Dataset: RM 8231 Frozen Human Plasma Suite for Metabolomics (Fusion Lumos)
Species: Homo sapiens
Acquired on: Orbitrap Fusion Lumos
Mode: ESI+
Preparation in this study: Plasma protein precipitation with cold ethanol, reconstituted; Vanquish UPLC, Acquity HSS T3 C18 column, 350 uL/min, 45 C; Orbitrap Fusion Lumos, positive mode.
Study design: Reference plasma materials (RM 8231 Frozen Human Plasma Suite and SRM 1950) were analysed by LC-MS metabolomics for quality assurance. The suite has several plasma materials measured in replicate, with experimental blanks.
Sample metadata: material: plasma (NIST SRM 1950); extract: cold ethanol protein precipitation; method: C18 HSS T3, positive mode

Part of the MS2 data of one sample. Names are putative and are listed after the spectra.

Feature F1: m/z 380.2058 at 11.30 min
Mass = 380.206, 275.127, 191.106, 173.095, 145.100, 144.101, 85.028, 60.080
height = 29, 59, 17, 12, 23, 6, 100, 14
label = C20H30NO6+ precursor, -, C12H15O2+, C12H13O+, C11H13+, C7H14NO2+, C4H5O2+, C3H10N+
Feature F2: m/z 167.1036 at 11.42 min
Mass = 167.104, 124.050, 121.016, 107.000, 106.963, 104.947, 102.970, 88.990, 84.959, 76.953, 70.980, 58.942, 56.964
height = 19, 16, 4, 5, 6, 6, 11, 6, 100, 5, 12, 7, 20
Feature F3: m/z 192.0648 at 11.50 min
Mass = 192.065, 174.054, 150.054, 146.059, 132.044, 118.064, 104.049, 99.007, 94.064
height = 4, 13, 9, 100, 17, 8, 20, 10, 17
label = C10H10NO3+ precursor, C10H8NO2+ (loss of H2O), C8H8NO2+ (loss of C2H2O), C9H8NO+ (loss of CH2O2), C8H6NO+ (loss of C2H4O2), C8H8N+ (loss of C2H2O3), C7H6N+ (loss of C3H4O3), C4H3O3+ (loss of C6H7N), C6H8N+ (loss of C4H2O3)
Feature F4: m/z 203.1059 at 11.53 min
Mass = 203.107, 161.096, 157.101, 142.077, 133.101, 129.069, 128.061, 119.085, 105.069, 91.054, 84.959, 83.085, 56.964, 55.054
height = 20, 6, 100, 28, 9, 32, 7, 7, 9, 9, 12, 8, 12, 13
label = C13H15O2+ precursor, C11H13O+ (loss of C2H2O), C12H13+ (loss of CH2O2), C11H10+•, C10H13+ (loss of C3H2O2), C10H9+ (loss of C3H6O2), -, C9H11+ (loss of C4H4O2), C8H9+ (loss of C5H6O2), C7H7+, -, C6H11+, -, C4H7+
Feature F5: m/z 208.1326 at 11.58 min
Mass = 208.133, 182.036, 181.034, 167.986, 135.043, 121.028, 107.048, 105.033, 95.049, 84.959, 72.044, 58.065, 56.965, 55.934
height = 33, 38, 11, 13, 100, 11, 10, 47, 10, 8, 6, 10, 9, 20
label = C12H18NO2+ precursor, -, -, -, C8H7O2+ (loss of C4H11N), C7H5O2+ (loss of C5H13N), C7H7O+, C7H5O+, C6H7O+, -, C3H6NO+, C3H8N+, -, -
Feature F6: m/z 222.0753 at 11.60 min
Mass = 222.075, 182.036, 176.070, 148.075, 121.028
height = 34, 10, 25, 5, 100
label = C11H12NO4+ precursor, -, C10H10NO2+ (loss of CH2O2), C9H10NO+ (loss of C2H2O3), C7H5O2+
Feature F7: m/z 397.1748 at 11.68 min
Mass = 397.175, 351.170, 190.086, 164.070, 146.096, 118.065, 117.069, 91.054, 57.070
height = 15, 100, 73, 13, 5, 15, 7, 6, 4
label = C22H25N2O5+ precursor, -, C11H12NO2+, C9H10NO2+, C10H12N+, C8H8N+, C9H9+, C7H7+ benzyl/tropylium, -
Feature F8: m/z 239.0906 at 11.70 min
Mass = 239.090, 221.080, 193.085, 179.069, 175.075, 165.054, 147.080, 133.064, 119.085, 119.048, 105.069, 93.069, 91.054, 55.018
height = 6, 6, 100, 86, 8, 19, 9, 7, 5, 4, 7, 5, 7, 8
label = C12H15O5+ precursor, C12H13O4+ (loss of H2O), C11H13O3+ (loss of CH2O2), C10H11O3+ (loss of C2H4O2), C11H11O2+ (loss of CH2O2 + H2O), -, C10H11O+ (loss of C2H4O4), C9H9O+, C9H11+, C8H7O+, C8H9+, C7H9+, C7H7+, C3H3O+

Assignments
F1 (380.2058): Ion C20H30NO6+, likely [M+H]+ of C20H29NO6; structure open. Class: Fatty Acyls. Confidence 0.97.
Structure candidates for C20H29NO6 [M+H]+, most likely first: CC(Cc1ccc(C(C)C(=O)O)cc1)C(=O)OC(CC(=O)[O-])C[N+](C)(C)C (in silico), p=0.12; CC(Cc1ccc(C(C)C(=O)OC(CC(=O)[O-])C[N+](C)(C)C)cc1)C(=O)O (in silico), p=0.06; none of these, p=0.82
F2 (167.1036): Not annotated.
F3 (192.0648): Ion C10H10NO3+, likely [M+H]+ of C10H9NO3; structure open.
F4 (203.1059): Ion formula C13H15O2+; adduct and structure open. Confidence 0.99.
F5 (208.1326): Ion formula C12H18NO2+; adduct and structure open. Class: Benzene and substituted derivatives. Confidence 1.00.
F6 (222.0753): Ion C11H12NO4+, likely [M+H]+ of C11H11NO4; structure open. Class: Carboxylic acids and derivatives. Confidence 0.97.
Structure candidates for C11H11NO4 [M+H]+, most likely first: Vulnibactin 2, CC1OC(c2ccccc2O)=NC1C(=O)O, p=0.39; CC1(C(=O)O)COC(c2ccccc2O)=N1, p=0.23; none of these, p=0.38
F7 (397.1748): Benazeprilat, C22H24N2O5, [M+H]+, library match (level 2). SMILES O=C(O)CN1C(=O)C(NC(CCc2ccccc2)C(=O)O)CCc2ccccc21. Compound class: Carboxylic acids and derivatives.
F8 (239.0906): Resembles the [M+H]+ spectrum of 7,8-dihydroxy-3,5,7-trimethyl-8H-isochromen-6-one (CC1=CC2=C(C)C(=O)C(C)(O)C(O)C2=CO1, m/z 223.0965); the precursor differs by +O. Ion C12H15O5+, neutral C12H14O5. The link is tentative.
